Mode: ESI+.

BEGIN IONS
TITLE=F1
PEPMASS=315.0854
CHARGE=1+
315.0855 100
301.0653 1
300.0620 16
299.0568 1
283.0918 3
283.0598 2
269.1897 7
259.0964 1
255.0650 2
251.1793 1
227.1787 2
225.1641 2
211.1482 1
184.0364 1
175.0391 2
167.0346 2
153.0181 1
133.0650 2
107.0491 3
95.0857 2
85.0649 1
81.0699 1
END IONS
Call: Likely formula C17H14O6 ([M+H]+, ion C17H15O6+). It comes off at 4.8 min.
Annotated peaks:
  81.0699 = C6H9+
  85.0649 = C5H9O+
  107.0491 = C7H7O+
  133.0650 = C9H9O+ (C8H6O5 lost)
  153.0181 = C7H5O4+ (C10H10O2 lost)
  167.0346 = C8H7O4+ (C9H8O2 lost)
  175.0391 = C10H7O3+ (C7H8O3 lost)
  255.0650 = C15H11O4+ (C2H4O2 lost)
  259.0964 = C15H15O4+ (C2O2 lost)
  283.0598 = C16H11O5+ (CH4O lost)
  300.0620 = C16H12O6+•
  315.0855 = precursor
Chance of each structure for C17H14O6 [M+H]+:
  COc1ccc(C=C2Oc3cc(O)cc(OC)c3C2=O)cc1O (in silico) 0.08
  7,3'-Di-O-methylorobol, COc1cc(O)c2c(=O)c(-c3ccc(O)c(OC)c3)coc2c1 0.03
  something else 0.89

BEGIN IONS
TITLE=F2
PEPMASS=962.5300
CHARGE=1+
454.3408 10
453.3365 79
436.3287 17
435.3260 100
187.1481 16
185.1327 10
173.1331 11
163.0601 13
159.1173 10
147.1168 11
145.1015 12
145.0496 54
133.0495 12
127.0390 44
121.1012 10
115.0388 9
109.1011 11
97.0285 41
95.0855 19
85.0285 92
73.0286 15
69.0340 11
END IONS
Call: Level 2: C47H76O19 | [M+NH4]+ | CC(=CCCC(C)C1CC(O)C2(C)C3CCC4C(C)(C)C(OC5OC(COC6OCC(O)C(O)C6O)C(O)C(O)C5O)CCC45CC35CC(O)C12C)C(=O)OC1OC(CO)C(O)C(O)C1O No standard was run, so an isomer is possible. Belongs to Steroids and steroid derivatives. It comes off at 3.9 min.
Annotated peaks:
  69.0340 = C4H5O+
  73.0286 = C3H5O2+
  85.0285 = C4H5O2+
  95.0855 = C7H11+
  97.0285 = C5H5O2+
  109.1011 = C8H13+
  115.0388 = C5H7O3+
  121.1012 = C9H13+
  127.0390 = C6H7O3+
  133.0495 = C5H9O4+
  145.0496 = C6H9O4+
  145.1015 = C11H13+
  147.1168 = C11H15+
  159.1173 = C12H15+
  163.0601 = C6H11O5+
  173.1331 = C13H17+
  185.1327 = C14H17+
  187.1481 = C14H19+
  435.3260 = C30H43O2+
  453.3365 = C30H45O3+

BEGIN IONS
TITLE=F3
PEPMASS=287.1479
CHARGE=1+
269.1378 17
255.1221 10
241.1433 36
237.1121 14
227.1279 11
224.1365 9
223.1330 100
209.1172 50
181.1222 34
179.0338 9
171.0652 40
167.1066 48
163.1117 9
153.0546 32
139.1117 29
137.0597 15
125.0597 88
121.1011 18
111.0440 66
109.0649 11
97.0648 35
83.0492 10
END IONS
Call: Putatively methyl 2-ethyl-4-[(3R,4R,5S)-5-hydroxy-4,5-dimethyl-2-oxooxolan-3-yl]-2-methyl-3-oxobutanoate (C14H22O6, [M+H]+): CCC(C)(C(=O)CC1C(=O)OC(C)(O)C1C)C(=O)OC Regioisomers cannot be ruled out by MS2. Class: Lipids and lipid-like molecules / Fatty Acyls. It comes off at 5.0 min.
Annotated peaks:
  83.0492 = C5H7O+
  97.0648 = C6H9O+ (C8H14O5 lost)
  109.0649 = C7H9O+ (C7H14O5 lost)
  111.0440 = C6H7O2+ (C8H16O4 lost)
  121.1011 = C9H13+ (C5H10O6 lost)
  125.0597 = C7H9O2+ (C7H14O4 lost)
  137.0597 = C8H9O2+ (C6H14O4 lost)
  139.1117 = C9H15O+ (C5H8O5 lost)
  153.0546 = C8H9O3+ (C6H14O3 lost)
  163.1117 = C11H15O+ (C3H8O5 lost)
  167.1066 = C10H15O2+ (C4H8O4 lost)
  171.0652 = C8H11O4+ (piece *C(=O)CC1C(=O)OC(C)(O)C1C)
  181.1222 = C11H17O2+ (C3H6O4 lost)
  209.1172 = C12H17O3+ (C2H6O3 lost)
  223.1330 = C13H19O3+ (CH2O2 + H2O lost)
  227.1279 = C12H19O4+ (piece *C(C)(CC)C(=O)CC1C(=O)OC(C)(O)C1C)
  237.1121 = C13H17O4+ (CH6O2 lost)
  241.1433 = C13H21O4+ (CH2O2 lost)

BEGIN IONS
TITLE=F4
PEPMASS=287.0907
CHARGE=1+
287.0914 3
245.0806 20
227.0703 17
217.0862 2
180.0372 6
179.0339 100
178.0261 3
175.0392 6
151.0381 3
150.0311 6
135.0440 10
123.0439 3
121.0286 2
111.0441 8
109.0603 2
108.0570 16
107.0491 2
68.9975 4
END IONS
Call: Likely formula C16H14O5 ([M+H]+, ion C16H15O5+). It comes off at 5.4 min.
Annotated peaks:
  68.9975 = C3HO2+
  108.0570 = C7H8O+•
  111.0441 = C6H7O2+ (C10H8O3 lost)
  135.0440 = C8H7O2+ (C8H8O3 lost)
  175.0392 = C10H7O3+ (C6H8O2 lost)
  179.0339 = C9H7O4+ (C7H8O lost)
  227.0703 = C14H11O3+ (C2H4O2 lost)
  245.0806 = C14H13O4+ (C2H2O lost)
  287.0914 = precursor
Chance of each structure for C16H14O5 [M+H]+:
  5,7-dihydroxy-4-(4-methoxyphenyl)-3,4-dihydrochromen-2-one, COc1ccc(C2CC(=O)Oc3cc(O)cc(O)c32)cc1 0.12
  something else 0.88

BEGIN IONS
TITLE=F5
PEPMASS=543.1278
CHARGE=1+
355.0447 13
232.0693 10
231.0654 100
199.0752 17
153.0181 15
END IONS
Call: C30H22O10, [M+H]+, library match (level 2). SMILES O=C1Oc2cc(O)cc(O)c2C(c2ccc(O)cc2)C1C1C(=O)Oc2cc(O)cc(O)c2C1c1ccc(O)cc1. Class: Phenylpropanoids and polyketides / Neoflavonoids. It comes off at 3.8 min.
Annotated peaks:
  153.0181 = C7H5O4+
  199.0752 = C13H11O2+
  231.0654 = C13H11O4+
  355.0447 = C18H11O8+ (C12H12O2 lost)

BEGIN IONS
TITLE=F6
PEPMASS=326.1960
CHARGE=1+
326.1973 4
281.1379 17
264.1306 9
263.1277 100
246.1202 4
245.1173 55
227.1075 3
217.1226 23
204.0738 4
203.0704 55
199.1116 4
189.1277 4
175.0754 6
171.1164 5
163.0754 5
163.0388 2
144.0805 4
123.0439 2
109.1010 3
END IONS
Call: Likely formula C17H24O5 ([M+NH4]+, ion C17H28NO5+). Class: Prenol lipids. It comes off at 4.1 min.
Annotated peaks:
  163.0754 = C10H11O2+ (C7H17NO3 lost)
  171.1164 = C13H15+ (C4H13NO5 lost)
  175.0754 = C11H11O2+ (C6H17NO3 lost)
  189.1277 = C13H17O+ (C4H11NO4 lost)
  217.1226 = C14H17O2+ (C3H11NO3 lost)
  245.1173 = C15H17O3+ (C2H11NO2 lost)
  263.1277 = C15H19O4+ (C2H9NO lost)
  281.1379 = C15H21O5+ (C2H7N lost)
  326.1973 = precursor
Chance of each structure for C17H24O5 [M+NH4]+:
  CCOC(=O)C1=CC2C(C(C)C)CCC3(CO3)C2C(=O)OC1 0.31
  something else 0.69

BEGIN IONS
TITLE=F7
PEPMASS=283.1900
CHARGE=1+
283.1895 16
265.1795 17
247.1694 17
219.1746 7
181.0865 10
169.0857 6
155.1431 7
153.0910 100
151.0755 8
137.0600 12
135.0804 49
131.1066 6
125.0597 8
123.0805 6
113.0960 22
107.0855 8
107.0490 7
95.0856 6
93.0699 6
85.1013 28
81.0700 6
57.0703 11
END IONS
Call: [M+H]+, C16H26O4, CCCCCCC(O)C1CCC2=C(O1)C(O)CCC2=O, 8-hydroxy-2-[(1S)-1-hydroxyheptyl]-2,3,4,6,7,8-hexahydrochromen-5-one [level 2]. Compound class: Organoheterocyclic compounds > Benzopyrans. It comes off at 6.0 min.
Annotated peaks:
  57.0703 = C4H9+ (piece *CCCC)
  81.0700 = C6H9+
  85.1013 = C6H13+ (piece *CCCCCC)
  93.0699 = C7H9+ (C9H18O4 lost)
  95.0856 = C7H11+ (C9H16O4 lost)
  107.0490 = C7H7O+ (C9H20O3 lost)
  107.0855 = C8H11+ (C8H16O4 lost)
  113.0960 = C7H13O+ (C9H14O3 lost)
  125.0597 = C7H9O2+ (C9H18O2 lost)
  131.1066 = C7H15O2+ (C9H12O2 lost)
  135.0804 = C9H11O+ (C7H16O3 lost)
  137.0600 = C8H9O2+ (C8H18O2 lost)
  153.0910 = C9H13O2+ (C7H14O2 lost)
  155.1431 = C10H19O+ (C6H8O3 lost)
  219.1746 = C15H23O+ (CH2O2 + H2O lost)
  247.1694 = C16H23O2+ (2 H2O lost)
  265.1795 = C16H25O3+ (H2O lost)
  283.1895 = precursor

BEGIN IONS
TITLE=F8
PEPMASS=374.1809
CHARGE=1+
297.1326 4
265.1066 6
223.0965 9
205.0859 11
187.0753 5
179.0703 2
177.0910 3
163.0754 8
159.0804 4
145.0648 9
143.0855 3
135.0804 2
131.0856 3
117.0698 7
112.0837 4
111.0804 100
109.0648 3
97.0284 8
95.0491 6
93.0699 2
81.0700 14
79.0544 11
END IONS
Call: [M+NH4]+, C17H24O8, CC(=O)OC(C)C(C=CC(OC)C(O)C1CC=CC(=O)O1)OC(C)=O, [(E)-3-acetyloxy-7-hydroxy-6-methoxy-7-(6-oxo-2,3-dihydropyran-2-yl)hept-4-en-2-yl] acetate [level 2] Stereochemistry is not determined. Class: Organic acids and derivatives > Carboxylic acids and derivatives. It comes off at 3.5 min.
Annotated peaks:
  79.0544 = C6H7+
  81.0700 = C6H9+
  93.0699 = C7H9+
  95.0491 = C6H7O+
  97.0284 = C5H5O2+ (piece *C1CC=CC(=O)O1)
  109.0648 = C7H9O+
  111.0804 = C7H11O+
  117.0698 = C9H9+
  131.0856 = C10H11+
  135.0804 = C9H11O+
  143.0855 = C11H11+
  145.0648 = C10H9O+
  159.0804 = C11H11O+
  163.0754 = C10H11O2+
  177.0910 = C11H13O2+ (C6H15NO6 lost)
  179.0703 = C10H11O3+ (C7H17NO5 lost)
  187.0753 = C12H11O2+ (C5H17NO6 lost)
  205.0859 = C12H13O3+ (C5H15NO5 lost)
  223.0965 = C12H15O4+ (C5H13NO4 lost)
  265.1066 = C14H17O5+ (C3H11NO3 lost)
  297.1326 = C15H21O6+ (C2H7NO2 lost)

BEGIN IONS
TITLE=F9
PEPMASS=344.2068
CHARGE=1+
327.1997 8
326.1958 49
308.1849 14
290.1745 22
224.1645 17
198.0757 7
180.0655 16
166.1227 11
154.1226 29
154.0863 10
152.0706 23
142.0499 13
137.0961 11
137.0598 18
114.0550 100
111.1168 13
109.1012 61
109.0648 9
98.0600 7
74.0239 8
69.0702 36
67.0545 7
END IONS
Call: Neutral formula C17H29NO6 ([M+H]+); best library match 3-hydroxy-6-[[(E)-3-hydroxy-2,4-dimethylhept-4-enoyl]amino]-2,4-dimethyl-5-oxohexanoic acid, SMILES CCC=C(C)C(O)C(C)C(=O)NCC(=O)C(C)C(O)C(C)C(=O)O. Regioisomers cannot be ruled out by MS2. Compound class: Organic acids and derivatives / Hydroxy acids and derivatives. It comes off at 3.6 min.
Annotated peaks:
  67.0545 = C5H7+
  69.0702 = C5H9+ (piece *C(C)=CCC)
  74.0239 = C2H4NO2+
  98.0600 = C5H8NO+
  109.0648 = C7H9O+
  109.1012 = C8H13+
  111.1168 = C8H15+
  114.0550 = C5H8NO2+
  137.0598 = C8H9O2+
  137.0961 = C9H13O+
  142.0499 = C6H8NO3+
  152.0706 = C8H10NO2+ (C9H20O4 lost)
  154.0863 = C8H12NO2+ (C9H18O4 lost)
  154.1226 = C9H16NO+ (C8H14O5 lost)
  166.1227 = C10H16NO+ (C7H14O5 lost)
  180.0655 = C9H10NO3+ (C8H20O3 lost)
  198.0757 = C9H12NO4+ (C8H18O2 lost)
  224.1645 = C13H22NO2+ (C4H8O4 lost)
  290.1745 = C17H24NO3+ (3 H2O lost)
  308.1849 = C17H26NO4+ (2 H2O lost)
  326.1958 = C17H28NO5+ (H2O lost)

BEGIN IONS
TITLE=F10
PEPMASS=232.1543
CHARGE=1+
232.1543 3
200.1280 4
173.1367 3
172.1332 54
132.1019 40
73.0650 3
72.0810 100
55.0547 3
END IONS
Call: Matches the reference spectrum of methyl 2-[(2-hydroxy-3-methylbutanoyl)amino]-3-methylbutanoate [IIN-based: Match]. Formula C11H21NO4, ion [M+H]+, structure COC(=O)C(NC(=O)C(O)C(C)C)C(C)C. Stereochemistry is not determined. Compound class: Organic acids and derivatives > Carboxylic acids and derivatives. It comes off at 4.0 min.
Annotated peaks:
  55.0547 = C4H7+ (C7H15NO4 lost)
  72.0810 = C4H10N+ valine immonium
  73.0650 = C4H9O+ (piece *C(O)C(C)C)
  132.1019 = C6H14NO2+ (piece *NC(C(=O)OC)C(C)C)
  172.1332 = C9H18NO2+ (piece *C(NC(=O)C(O)C(C)C)C(C)C)
  200.1280 = C10H18NO3+ (CH4O lost)
  232.1543 = precursor

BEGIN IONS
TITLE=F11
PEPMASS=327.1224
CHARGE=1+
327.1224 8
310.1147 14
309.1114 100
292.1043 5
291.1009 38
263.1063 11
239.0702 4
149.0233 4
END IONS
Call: Composition C19H19O5+; not identified further. It comes off at 5.8 min.
Annotated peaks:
  149.0233 = C8H5O3+ (C11H14O2 lost)
  239.0702 = C15H11O3+ (C4H8O2 lost)
  263.1063 = C18H15O2+ (CH2O2 + H2O lost)
  291.1009 = C19H15O3+ (2 H2O lost)
  309.1114 = C19H17O4+ (H2O lost)
  327.1224 = precursor

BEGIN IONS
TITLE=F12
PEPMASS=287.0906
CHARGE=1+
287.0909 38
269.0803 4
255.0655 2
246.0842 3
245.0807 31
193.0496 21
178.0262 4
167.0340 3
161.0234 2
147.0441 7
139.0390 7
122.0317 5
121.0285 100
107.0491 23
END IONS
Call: licochalcone B, C16H14O5, [M+H]+, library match (level 2). SMILES C(=O)(C=Cc1ccc(O)c(O)c1OC)c1ccc(O)cc1. (Phenylpropanoids and polyketides / Linear 1,3-diarylpropanoids). It comes off at 4.0 min.
Annotated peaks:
  107.0491 = C7H7O+ (C9H8O4 lost)
  121.0285 = C7H5O2+ (piece *C(=O)c1ccc(O)cc1)
  139.0390 = C7H7O3+ (piece *c1ccc(O)c(O)c1OC)
  147.0441 = C9H7O2+ coumaroyl acylium
  161.0234 = C9H5O3+ (C7H10O2 lost)
  167.0340 = C8H7O4+ (C8H8O lost)
  193.0496 = C10H9O4+ (piece *C(=O)C=Cc1ccc(O)c(O)c1OC)
  245.0807 = C14H13O4+ (C2H2O lost)
  255.0655 = C15H11O4+ (CH4O lost)
  269.0803 = C16H13O4+ (H2O lost)
  287.0909 = precursor

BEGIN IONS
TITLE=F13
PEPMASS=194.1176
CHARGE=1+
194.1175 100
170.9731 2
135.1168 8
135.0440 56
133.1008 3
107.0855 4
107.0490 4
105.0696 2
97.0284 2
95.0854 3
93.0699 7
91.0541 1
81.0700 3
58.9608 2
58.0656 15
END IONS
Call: Composition C11H16NO2+; not identified further. It comes off at 6.1 min.
Annotated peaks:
  58.0656 = C3H8N+ (C8H8O2 lost)
  81.0700 = C6H9+ (C5H7NO2 lost)
  93.0699 = C7H9+ (C4H7NO2 lost)
  95.0854 = C7H11+ (C4H5NO2 lost)
  107.0490 = C7H7O+ (C4H9NO lost)
  107.0855 = C8H11+ (C3H5NO2 lost)
  133.1008 = C10H13+ (CH3NO2 lost)
  135.0440 = C8H7O2+ (C3H9N lost)
  135.1168 = C10H15+ (CHNO2 lost)
  194.1175 = precursor
Chance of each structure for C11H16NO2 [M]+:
  (4-carboxyphenyl)methyl-trimethylazanium, C[N+](C)(C)Cc1ccc(C(=O)O)cc1 0.30
  something else 0.70

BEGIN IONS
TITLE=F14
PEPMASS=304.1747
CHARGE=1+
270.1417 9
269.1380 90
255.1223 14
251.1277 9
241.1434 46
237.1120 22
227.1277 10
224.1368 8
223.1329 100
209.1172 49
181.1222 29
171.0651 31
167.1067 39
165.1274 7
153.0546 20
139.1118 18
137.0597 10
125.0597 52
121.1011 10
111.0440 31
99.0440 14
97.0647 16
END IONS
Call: methyl 2-ethyl-4-[(3R,4R,5S)-5-hydroxy-4,5-dimethyl-2-oxooxolan-3-yl]-2-methyl-3-oxobutanoate, C14H22O6, [M+NH4]+, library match (level 2). SMILES CCC(C)(C(=O)CC1C(=O)OC(C)(O)C1C)C(=O)OC Regioisomers cannot be ruled out by MS2. Class: Lipids and lipid-like molecules / Fatty Acyls. It comes off at 4.8 min.
Annotated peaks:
  97.0647 = C6H9O+
  111.0440 = C6H7O2+ (C8H19NO4 lost)
  121.1011 = C9H13+ (C5H13NO6 lost)
  125.0597 = C7H9O2+ (C7H17NO4 lost)
  137.0597 = C8H9O2+ (C6H17NO4 lost)
  139.1118 = C9H15O+ (C5H11NO5 lost)
  153.0546 = C8H9O3+ (C6H17NO3 lost)
  165.1274 = C11H17O+ (C3H9NO5 lost)
  167.1067 = C10H15O2+ (C4H11NO4 lost)
  171.0651 = C8H11O4+ (piece *C(=O)CC1C(=O)OC(C)(O)C1C)
  181.1222 = C11H17O2+ (C3H9NO4 lost)
  209.1172 = C12H17O3+ (C2H9NO3 lost)
  223.1329 = C13H19O3+ (CH7NO3 lost)
  227.1277 = C12H19O4+ (piece *C(C)(CC)C(=O)CC1C(=O)OC(C)(O)C1C)
  237.1120 = C13H17O4+ (CH9NO2 lost)
  241.1434 = C13H21O4+ (CH5NO2 lost)
  251.1277 = C14H19O4+ (2 H2O + NH3 lost)
  255.1223 = C13H19O5+ (CH7NO lost)
  269.1380 = C14H21O5+ (H2O + NH3 lost)

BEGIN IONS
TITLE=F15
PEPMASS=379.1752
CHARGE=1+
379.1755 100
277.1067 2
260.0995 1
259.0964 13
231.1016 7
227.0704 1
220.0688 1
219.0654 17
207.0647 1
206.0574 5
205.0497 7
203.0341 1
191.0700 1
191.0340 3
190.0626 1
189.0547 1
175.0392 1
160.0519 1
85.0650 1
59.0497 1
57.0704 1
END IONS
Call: Neutral formula C20H26O7 ([M+H]+); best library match [2,3-dihydroxy-1-(7-methoxy-2-oxochromen-6-yl)-3-methylbutyl] 3-methylbutanoate [IIN-based: Match], SMILES COc1cc2oc(=O)ccc2cc1C(OC(=O)CC(C)C)C(O)C(C)(C)O. Belongs to Phenylpropanoids and polyketides / Coumarins and derivatives. It comes off at 6.4 min.
Annotated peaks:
  57.0704 = C4H9+ (piece *CC(C)C)
  59.0497 = C3H7O+
  85.0650 = C5H9O+ (piece *C(=O)CC(C)C)
  175.0392 = C10H7O3+ (piece *c1cc2ccc(=O)oc2cc1OC)
  189.0547 = C11H9O3+ (C9H18O4 lost)
  191.0340 = C10H7O4+ (C10H20O3 lost)
  191.0700 = C11H11O3+ (C9H16O4 lost)
  203.0341 = C11H7O4+ (C9H20O3 lost)
  205.0497 = C11H9O4+ (C9H18O3 lost)
  206.0574 = C11H10O4+•
  207.0647 = C11H11O4+ (C9H16O3 lost)
  219.0654 = C12H11O4+ (C8H16O3 lost)
  231.1016 = C14H15O3+ (C6H12O4 lost)
  259.0964 = C15H15O4+ (C5H12O3 lost)
  277.1067 = C15H17O5+ (piece *C(c1cc2ccc(=O)oc2cc1OC)C(O)C(C)(C)O)
  379.1755 = precursor

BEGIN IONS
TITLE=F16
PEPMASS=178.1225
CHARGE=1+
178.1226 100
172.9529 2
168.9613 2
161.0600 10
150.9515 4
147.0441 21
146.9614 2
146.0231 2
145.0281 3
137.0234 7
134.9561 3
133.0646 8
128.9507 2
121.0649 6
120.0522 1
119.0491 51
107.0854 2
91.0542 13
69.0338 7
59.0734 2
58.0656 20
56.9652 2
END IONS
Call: Composition C11H16NO+; not identified further. It comes off at 4.5 min.
Annotated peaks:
  58.0656 = C3H8N+ (C8H8O lost)
  69.0338 = C4H5O+ (C7H11N lost)
  91.0542 = C7H7+ (C4H9NO lost)
  119.0491 = C8H7O+ (C3H9N lost)
  121.0649 = C8H9O+ (C3H7N lost)
  133.0646 = C9H9O+ (C2H7N lost)
  178.1226 = precursor
Chance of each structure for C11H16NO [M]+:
  (2-formylphenyl)methyl-trimethylazanium, C[N+](C)(C)Cc1ccccc1C=O 0.16
  trimethyl(phenacyl)azanium, C[N+](C)(C)CC(=O)c1ccccc1 0.09
  (3-formylphenyl)methyl-trimethylazanium, C[N+](C)(C)Cc1cccc(C=O)c1 0.06
  something else 0.69

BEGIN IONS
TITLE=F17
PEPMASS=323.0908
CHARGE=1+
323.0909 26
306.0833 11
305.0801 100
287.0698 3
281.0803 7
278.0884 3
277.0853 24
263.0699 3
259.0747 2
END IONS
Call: Tetrangomycin, C19H14O5, [M+H]+, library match (level 2). SMILES CC1(O)CC(=O)c2c(ccc3c2C(=O)c2cccc(O)c2C3=O)C1. Compound class: Angucyclines. It comes off at 6.1 min.
Annotated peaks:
  259.0747 = C18H11O2+ (CH2O2 + H2O lost)
  263.0699 = C17H11O3+ (C2H4O2 lost)
  277.0853 = C18H13O3+ (CH2O2 lost)
  281.0803 = C17H13O4+ (C2H2O lost)
  287.0698 = C19H11O3+ (2 H2O lost)
  305.0801 = C19H13O4+ (H2O lost)
  323.0909 = precursor

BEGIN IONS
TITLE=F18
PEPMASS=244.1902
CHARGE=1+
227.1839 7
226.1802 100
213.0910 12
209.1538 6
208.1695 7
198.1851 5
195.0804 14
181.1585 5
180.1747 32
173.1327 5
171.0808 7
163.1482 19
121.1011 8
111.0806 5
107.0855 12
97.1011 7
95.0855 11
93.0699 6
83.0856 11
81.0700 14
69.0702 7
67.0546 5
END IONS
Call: Likely formula C13H25NO3 ([M+H]+, ion C13H26NO3+). Class: Fatty Acyls. It comes off at 5.9 min.
Annotated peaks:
  67.0546 = C5H7+ (C8H19NO3 lost)
  69.0702 = C5H9+ (C8H17NO3 lost)
  81.0700 = C6H9+ (C7H17NO3 lost)
  83.0856 = C6H11+ (C7H15NO3 lost)
  93.0699 = C7H9+ (C6H17NO3 lost)
  95.0855 = C7H11+ (C6H15NO3 lost)
  97.1011 = C7H13+ (C6H13NO3 lost)
  107.0855 = C8H11+ (C5H15NO3 lost)
  111.0806 = C7H11O+ (C6H15NO2 lost)
  121.1011 = C9H13+ (C4H13NO3 lost)
  163.1482 = C12H19+ (CH7NO3 lost)
  173.1327 = C13H17+ (H9NO3 lost)
  180.1747 = C12H22N+ (CH2O2 + H2O lost)
  181.1585 = C12H21O+ (CH5NO2 lost)
  198.1851 = C12H24NO+ (CH2O2 lost)
  208.1695 = C13H22NO+ (2 H2O lost)
  209.1538 = C13H21O2+ (H2O + NH3 lost)
  226.1802 = C13H24NO2+ (H2O lost)
Chance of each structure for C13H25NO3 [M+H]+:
  13-amino-13-oxotridecanoic acid, NC(=O)CCCCCCCCCCCC(=O)O (in silico) 0.21
  something else 0.79

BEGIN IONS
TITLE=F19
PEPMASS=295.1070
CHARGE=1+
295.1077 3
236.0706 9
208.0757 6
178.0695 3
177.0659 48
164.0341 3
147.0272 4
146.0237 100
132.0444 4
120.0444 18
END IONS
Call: [M+H]+ of cyclopenin (C17H14N2O3); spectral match. CN1C(=O)c2ccccc2NC(=O)C12OC2c1ccccc1. Class: Organoheterocyclic compounds > Benzodiazepines. It comes off at 4.7 min.
Annotated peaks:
  120.0444 = C7H6NO+ (C10H9NO2 lost)
  132.0444 = C8H6NO+ (C9H9NO2 lost)
  177.0659 = C9H9N2O2+ (C8H6O lost)
  208.0757 = C14H10NO+ (C3H5NO2 lost)
  236.0706 = C15H10NO2+ (C2H5NO lost)
  295.1077 = precursor

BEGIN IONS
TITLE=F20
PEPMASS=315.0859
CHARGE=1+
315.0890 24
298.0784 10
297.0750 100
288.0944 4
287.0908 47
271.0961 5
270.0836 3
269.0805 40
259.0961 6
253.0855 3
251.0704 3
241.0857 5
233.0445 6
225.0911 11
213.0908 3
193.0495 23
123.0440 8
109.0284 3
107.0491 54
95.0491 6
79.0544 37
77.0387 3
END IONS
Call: Composition C17H15O6+; not identified further. It comes off at 5.7 min.
Annotated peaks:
  79.0544 = C6H7+
  95.0491 = C6H7O+
  107.0491 = C7H7O+
  123.0440 = C7H7O2+ (C10H8O4 lost)
  193.0495 = C10H9O4+ (C7H6O2 lost)
  225.0911 = C15H13O2+ (C2H2O4 lost)
  233.0445 = C12H9O5+ (C5H6O lost)
  241.0857 = C15H13O3+ (C2H2O3 lost)
  259.0961 = C15H15O4+ (C2O2 lost)
  269.0805 = C16H13O4+ (CH2O2 lost)
  271.0961 = C16H15O4+ (CO2 lost)
  287.0908 = C16H15O5+ (CO lost)
  297.0750 = C17H13O5+ (H2O lost)
  315.0890 = precursor

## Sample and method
Acquired on: Q-Exactive plus
Preparation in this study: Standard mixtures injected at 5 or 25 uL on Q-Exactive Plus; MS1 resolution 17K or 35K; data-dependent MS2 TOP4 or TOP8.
Sample metadata: material: NIH standard mixture; run type: standard; dose: concentration level 1; method: MS1 resolution 17K, TOP8
Study: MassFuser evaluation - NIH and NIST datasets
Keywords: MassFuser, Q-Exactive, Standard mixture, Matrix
